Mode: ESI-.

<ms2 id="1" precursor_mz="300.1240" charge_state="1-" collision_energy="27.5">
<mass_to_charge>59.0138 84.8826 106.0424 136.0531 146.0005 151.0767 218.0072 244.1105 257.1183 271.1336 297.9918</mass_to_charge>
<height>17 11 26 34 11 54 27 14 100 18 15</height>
<ion>"C2H3O2-" "" "C7H6O-•" "C8H8O2-•" "" "C9H11O2-" "" "C15H16O3-•" "C16H17O3- (loss of HNCO)" "" ""</ion>
</ms2>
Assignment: Best ion formula, uncertain: C17H18NO4-. (p = 0.84).

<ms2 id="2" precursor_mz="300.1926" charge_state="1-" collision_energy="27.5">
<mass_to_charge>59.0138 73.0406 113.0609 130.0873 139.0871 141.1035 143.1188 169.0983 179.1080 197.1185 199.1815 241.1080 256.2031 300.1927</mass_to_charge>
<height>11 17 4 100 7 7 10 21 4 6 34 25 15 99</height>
<ion>"C2H3O2-" "C2H5N2O-" "C6H9O2-" "C6H12NO2-" "C7H11N2O-" "C7H13N2O-" "C7H15N2O-" "C8H13N2O2-" "C11H15O2-" "C11H17O3-" "C11H23N2O-" "" "C13H26N3O2- (loss of CO2)" "C14H26N3O4- precursor"</ion>
</ms2>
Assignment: The ion is C14H26N3O4-. (p = 1.00).

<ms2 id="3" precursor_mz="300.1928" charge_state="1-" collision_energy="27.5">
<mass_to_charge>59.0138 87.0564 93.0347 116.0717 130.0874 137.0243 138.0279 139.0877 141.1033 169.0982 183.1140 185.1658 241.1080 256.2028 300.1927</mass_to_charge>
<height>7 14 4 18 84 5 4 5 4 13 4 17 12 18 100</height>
<ion>"C2H3O2-" "C3H7N2O-" "C6H5O-" "C5H10NO2-" "C6H12NO2-" "C7H5O3-" "" "C7H11N2O-" "C7H13N2O-" "C8H13N2O2-" "C9H15N2O2-" "C10H21N2O-" "" "C13H26N3O2- (loss of CO2)" "C14H26N3O4- precursor"</ion>
</ms2>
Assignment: C14H26N3O4-; most likely C14H27N3O4 as [M-H]-. No structure assigned. (p = 0.96).
Chance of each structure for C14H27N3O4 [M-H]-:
- Ala-Val-Leu, CC(C)CC(NC(=O)C(NC(=O)C(C)N)C(C)C)C(=O)O: 0.23
- Ala-Val-Ile, CCC(C)C(NC(=O)C(NC(=O)C(C)N)C(C)C)C(=O)O: 0.17
- something else: 0.60

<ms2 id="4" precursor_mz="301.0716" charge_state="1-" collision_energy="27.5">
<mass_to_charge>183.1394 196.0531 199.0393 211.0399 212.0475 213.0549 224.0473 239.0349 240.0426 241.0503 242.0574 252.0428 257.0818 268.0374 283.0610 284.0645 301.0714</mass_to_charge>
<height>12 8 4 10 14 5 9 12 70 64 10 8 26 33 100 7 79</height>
<ion>"" "" "C12H7O3-" "C13H7O3- (loss of C3H6O3)" "C13H8O3-•" "C13H9O3- (loss of C3H4O3)" "" "" "C14H8O4-•" "C14H9O4- (loss of C2H4O2)" "" "" "C15H13O4- (loss of CO2)" "C15H8O5-•" "C16H11O5- (loss of H2O)" "" "C16H13O6- precursor"</ion>
</ms2>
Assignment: The ion is C16H13O6-. (p = 1.00).

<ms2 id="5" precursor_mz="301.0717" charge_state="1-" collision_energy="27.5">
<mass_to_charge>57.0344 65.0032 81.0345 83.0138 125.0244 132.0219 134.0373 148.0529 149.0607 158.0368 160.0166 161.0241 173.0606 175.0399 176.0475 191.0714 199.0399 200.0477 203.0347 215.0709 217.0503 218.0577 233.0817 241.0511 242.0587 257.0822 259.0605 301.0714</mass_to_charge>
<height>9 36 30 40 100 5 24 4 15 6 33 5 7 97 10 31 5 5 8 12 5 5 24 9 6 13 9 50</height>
<ion>"C3H5O-" "C4HO-" "C5H5O-" "C4H3O2-" "C6H5O3-" "" "C8H6O2-•" "" "C9H9O2-" "" "" "C9H5O3-" "C11H9O2-" "C10H7O3-" "C10H8O3-•" "" "C12H7O3-" "" "C11H7O4- (loss of C5H6O2)" "C13H11O3- (loss of C3H2O3)" "C12H9O4- (loss of C4H4O2)" "" "" "C14H9O4- (loss of C2H4O2)" "" "C15H13O4- (loss of CO2)" "C14H11O5- (loss of C2H2O)" "C16H13O6- precursor"</ion>
</ms2>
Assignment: C16H13O6-; most likely C16H14O6 as [M-H]-. No structure assigned. (p = 0.99).

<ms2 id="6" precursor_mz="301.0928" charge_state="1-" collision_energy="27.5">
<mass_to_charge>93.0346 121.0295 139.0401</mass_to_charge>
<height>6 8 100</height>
<ion>"C6H5O-" "C7H5O2-" "C7H7O3-"</ion>
</ms2>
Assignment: C13H17O8-; most likely C13H18O8 as [M-H]-. No structure assigned. Likely class: Organooxygen compounds. (p = 0.99).
Chance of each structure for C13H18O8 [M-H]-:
- Calleryanin, OCc1ccc(OC2OC(CO)C(O)C(O)C2O)c(O)c1: 0.07
- OCc1ccc(O)c(OC2OC(CO)C(O)C(O)C2O)c1 (in silico): 0.03
- something else: 0.90

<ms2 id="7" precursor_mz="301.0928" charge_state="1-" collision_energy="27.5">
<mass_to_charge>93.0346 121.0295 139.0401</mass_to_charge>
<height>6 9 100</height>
<ion>"C6H5O-" "C7H5O2-" "C7H7O3-"</ion>
</ms2>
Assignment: C13H17O8-; most likely C13H18O8 as [M-H]-. No structure assigned. Likely class: Organooxygen compounds. (p = 0.99).
Chance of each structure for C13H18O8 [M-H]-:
- Calleryanin, OCc1ccc(OC2OC(CO)C(O)C(O)C2O)c(O)c1: 0.07
- OCc1ccc(O)c(OC2OC(CO)C(O)C(O)C2O)c1 (in silico): 0.03
- something else: 0.90

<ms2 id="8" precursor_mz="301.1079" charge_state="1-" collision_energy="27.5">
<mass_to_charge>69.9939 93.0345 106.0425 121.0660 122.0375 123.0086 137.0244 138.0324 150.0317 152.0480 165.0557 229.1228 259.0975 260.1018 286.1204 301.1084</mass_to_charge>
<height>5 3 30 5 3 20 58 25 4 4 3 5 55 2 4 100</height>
<ion>"" "C6H5O-" "C7H6O-•" "C8H9O-" "" "" "C7H5O3-" "C7H6O3-•" "" "" "C9H9O3-" "C15H17O2- (loss of C2O3)" "C15H15O4- (loss of C2H2O)" "" "" "C17H17O5- precursor"</ion>
</ms2>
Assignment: The ion is C17H17O5-. (p = 0.98).

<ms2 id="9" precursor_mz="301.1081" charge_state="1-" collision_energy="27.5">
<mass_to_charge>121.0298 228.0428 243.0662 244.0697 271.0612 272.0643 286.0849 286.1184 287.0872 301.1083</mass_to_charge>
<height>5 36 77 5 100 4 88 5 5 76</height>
<ion>"C7H5O2-" "C13H8O4-•" "C14H11O4- (loss of C3H6O)" "" "C15H11O5- (loss of C2H6)" "" "C16H14O5-•" "" "" "C17H17O5- precursor"</ion>
</ms2>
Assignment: The ion is C17H17O5-. (p = 1.00).

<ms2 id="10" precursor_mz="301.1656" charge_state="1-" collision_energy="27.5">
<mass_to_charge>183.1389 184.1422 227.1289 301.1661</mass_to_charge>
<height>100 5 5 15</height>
<ion>"C11H19O2-" "" "C12H19O4- (loss of C3H6O2)" "C15H25O6- precursor"</ion>
</ms2>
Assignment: C15H25O6-; most likely C15H26O6 as [M-H]-. No structure assigned. (p = 0.99).

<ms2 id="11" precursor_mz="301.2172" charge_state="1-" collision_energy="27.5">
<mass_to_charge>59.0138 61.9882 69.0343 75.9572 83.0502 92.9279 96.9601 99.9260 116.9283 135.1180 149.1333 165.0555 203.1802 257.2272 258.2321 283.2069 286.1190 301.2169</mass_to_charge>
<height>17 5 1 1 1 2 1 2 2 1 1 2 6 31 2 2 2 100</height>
<ion>"C2H3O2-" "" "C4H5O-" "" "C5H7O-" "" "" "" "" "C10H15-" "C11H17-" "" "C15H23- (loss of C5H6O2)" "C19H29- (loss of CO2)" "" "C20H27O- (loss of H2O)" "" "C20H29O2- precursor"</ion>
</ms2>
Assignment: The ion is C20H29O2-. Likely class: Fatty Acyls. (p = 1.00).

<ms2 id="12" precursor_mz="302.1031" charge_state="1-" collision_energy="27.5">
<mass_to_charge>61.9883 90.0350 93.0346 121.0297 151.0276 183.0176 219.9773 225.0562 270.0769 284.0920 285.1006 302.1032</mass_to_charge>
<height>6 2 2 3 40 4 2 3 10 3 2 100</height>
<ion>"" "C6H4N-" "C6H5O-" "C7H5O2-" "C7H5NO3-•" "C7H5NO5-•" "" "C14H9O3- (loss of C2H7NO2)" "C15H12NO4- (loss of CH4O)" "C16H14NO4- (loss of H2O)" "" "C16H16NO5- precursor"</ion>
</ms2>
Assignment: The ion is C16H16NO5-. (p = 0.99).

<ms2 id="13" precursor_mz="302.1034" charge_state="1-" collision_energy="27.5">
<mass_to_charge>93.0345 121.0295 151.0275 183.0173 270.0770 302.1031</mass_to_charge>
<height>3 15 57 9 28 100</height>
<ion>"C6H5O-" "C7H5O2-" "C7H5NO3-•" "C7H5NO5-•" "C15H12NO4- (loss of CH4O)" "C16H16NO5- precursor"</ion>
</ms2>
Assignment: C16H16NO5-; most likely C16H17NO5 as [M-H]-. No structure assigned. (p = 0.97).

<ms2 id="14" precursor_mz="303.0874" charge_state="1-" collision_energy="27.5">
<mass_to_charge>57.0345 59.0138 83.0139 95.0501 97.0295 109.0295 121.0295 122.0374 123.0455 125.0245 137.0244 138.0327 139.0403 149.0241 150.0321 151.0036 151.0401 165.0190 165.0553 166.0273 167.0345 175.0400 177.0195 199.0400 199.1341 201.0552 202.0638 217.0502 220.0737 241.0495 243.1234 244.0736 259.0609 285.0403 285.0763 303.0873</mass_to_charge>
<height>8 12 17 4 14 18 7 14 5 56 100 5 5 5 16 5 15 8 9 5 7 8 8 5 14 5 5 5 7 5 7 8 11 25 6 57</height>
<ion>"C3H5O-" "C2H3O2-" "C4H3O2-" "C6H7O-" "C5H5O2-" "C6H5O2-" "C7H5O2-" "C7H6O2-•" "C7H7O2-" "C6H5O3-" "C7H5O3-" "" "C7H7O3-" "C8H5O3-" "C8H6O3-•" "" "C8H7O3-" "C8H5O4-" "C9H9O3-" "" "C8H7O4-" "C10H7O3-" "C9H5O4-" "C12H7O3-" "" "C12H9O3-" "" "C12H9O4- (loss of C4H6O2)" "" "" "" "" "C14H11O5- (loss of C2H4O)" "" "C16H13O5- (loss of H2O)" "C16H15O6- precursor"</ion>
</ms2>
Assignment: C16H15O6-; most likely C16H16O6 as [M-H]-. No structure assigned. (p = 0.99).
Chance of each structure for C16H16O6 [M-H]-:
- Symplocosidin, COc1cc(C2Oc3cc(O)cc(O)c3CC2O)ccc1O: 0.08
- 4'-O-Methylcatechin, COc1ccc(C2Oc3cc(O)cc(O)c3CC2O)cc1O: 0.07
- something else: 0.85

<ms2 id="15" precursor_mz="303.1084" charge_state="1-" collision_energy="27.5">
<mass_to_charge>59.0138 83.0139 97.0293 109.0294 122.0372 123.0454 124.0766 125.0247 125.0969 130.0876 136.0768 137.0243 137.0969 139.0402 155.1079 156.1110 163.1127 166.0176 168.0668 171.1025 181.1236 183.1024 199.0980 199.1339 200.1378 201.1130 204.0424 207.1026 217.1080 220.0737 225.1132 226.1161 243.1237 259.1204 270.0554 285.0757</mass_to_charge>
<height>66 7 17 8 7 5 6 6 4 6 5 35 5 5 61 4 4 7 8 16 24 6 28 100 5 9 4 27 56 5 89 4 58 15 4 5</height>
<ion>"C2H3O2-" "C4H3O2-" "C5H5O2-" "C6H5O2-" "" "C7H7O2-" "" "C6H5O3-" "C8H13O-" "" "" "C7H5O3-" "C9H13O-" "C7H7O3-" "C9H15O2-" "" "C11H15O-" "" "" "C9H15O3-" "C11H17O2-" "C10H15O3-" "C10H15O4-" "" "" "C10H17O4-" "" "C12H15O3- (loss of CH4O5)" "C10H17O5- (loss of C3H2O3)" "" "C12H17O4- (loss of CH2O4)" "" "" "" "" ""</ion>
</ms2>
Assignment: Formula only (level 4): ion C13H19O8-; adduct uncertain.

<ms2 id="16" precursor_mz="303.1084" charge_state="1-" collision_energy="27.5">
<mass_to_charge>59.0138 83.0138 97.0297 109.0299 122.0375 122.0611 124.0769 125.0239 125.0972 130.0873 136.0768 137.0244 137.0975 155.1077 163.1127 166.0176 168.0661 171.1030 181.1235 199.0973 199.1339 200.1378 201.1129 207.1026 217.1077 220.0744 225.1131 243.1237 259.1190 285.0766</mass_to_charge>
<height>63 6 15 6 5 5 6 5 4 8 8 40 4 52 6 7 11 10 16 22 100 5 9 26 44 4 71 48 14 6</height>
<ion>"C2H3O2-" "C4H3O2-" "C5H5O2-" "C6H5O2-" "" "" "" "C6H5O3-" "C8H13O-" "" "" "C7H5O3-" "C9H13O-" "C9H15O2-" "C11H15O-" "" "" "C9H15O3-" "C11H17O2-" "C10H15O4-" "" "" "C10H17O4-" "C12H15O3- (loss of CH4O5)" "C10H17O5- (loss of C3H2O3)" "" "C12H17O4- (loss of CH2O4)" "" "C12H19O6- (loss of CO2)" ""</ion>
</ms2>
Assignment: The ion is best explained as C13H19O8-.

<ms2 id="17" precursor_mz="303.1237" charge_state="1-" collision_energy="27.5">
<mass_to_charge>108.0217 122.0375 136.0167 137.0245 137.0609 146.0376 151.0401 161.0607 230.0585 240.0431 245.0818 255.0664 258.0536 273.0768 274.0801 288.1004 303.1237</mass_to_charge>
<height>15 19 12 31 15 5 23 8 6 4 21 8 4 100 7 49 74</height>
<ion>"C6H4O2-•" "C7H6O2-•" "C7H4O3-•" "C7H5O3-" "C8H9O2-" "" "C8H7O3-" "C10H9O2-" "" "" "C14H13O4- (loss of C3H6O)" "C15H11O4- (loss of C2H8O)" "" "C15H13O5- (loss of C2H6)" "" "C16H16O5-•" "C17H19O5- precursor"</ion>
</ms2>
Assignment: C17H19O5-; most likely C17H20O5 as [M-H]-. No structure assigned. (p = 0.99).
Chance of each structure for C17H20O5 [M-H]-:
- 5-[2-(3-hydroxy-5-methoxyphenyl)ethyl]-2,3-dimethoxyphenol, COc1cc(O)cc(CCc2cc(O)c(OC)c(OC)c2)c1: 0.42
- 5-[2-(3,4,5-trimethoxyphenyl)ethyl]benzene-1,3-diol, COc1cc(CCc2cc(O)cc(O)c2)cc(OC)c1OC: 0.04
- something else: 0.54

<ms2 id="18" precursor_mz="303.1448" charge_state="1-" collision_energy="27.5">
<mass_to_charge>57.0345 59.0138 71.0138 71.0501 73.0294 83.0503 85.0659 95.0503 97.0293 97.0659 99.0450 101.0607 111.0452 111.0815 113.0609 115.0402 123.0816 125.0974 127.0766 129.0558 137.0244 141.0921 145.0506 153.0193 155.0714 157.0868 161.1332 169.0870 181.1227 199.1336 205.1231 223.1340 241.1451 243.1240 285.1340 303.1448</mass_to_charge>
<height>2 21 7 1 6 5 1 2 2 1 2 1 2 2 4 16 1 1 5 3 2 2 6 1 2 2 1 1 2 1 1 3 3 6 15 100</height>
<ion>"C3H5O-" "C2H3O2-" "C3H3O2-" "C4H7O-" "C3H5O2-" "C5H7O-" "C5H9O-" "C6H7O-" "C5H5O2-" "C6H9O-" "C5H7O2-" "C5H9O2-" "C6H7O2-" "C7H11O-" "C6H9O2-" "C5H7O3-" "C8H11O-" "C8H13O-" "C7H11O2-" "C6H9O3-" "C7H5O3-" "C8H13O2-" "C6H9O4-" "C7H5O4-" "C8H11O3-" "C8H13O3-" "C12H17-" "C9H13O3-" "C11H17O2-" "C11H19O3-" "C13H17O2- (loss of CH6O5)" "C13H19O3- (loss of CH4O4)" "C13H21O4- (loss of CH2O3)" "C12H19O5- (loss of C2H4O2)" "C14H21O6- (loss of H2O)" "C14H23O7- precursor"</ion>
</ms2>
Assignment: The ion is C14H23O7-. (p = 1.00).

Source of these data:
Study organism: Stemona japonica
MS platform: Q Exactive
Study: Reference metabolome of Stemona japonica, several tissues, redundant spectra removed
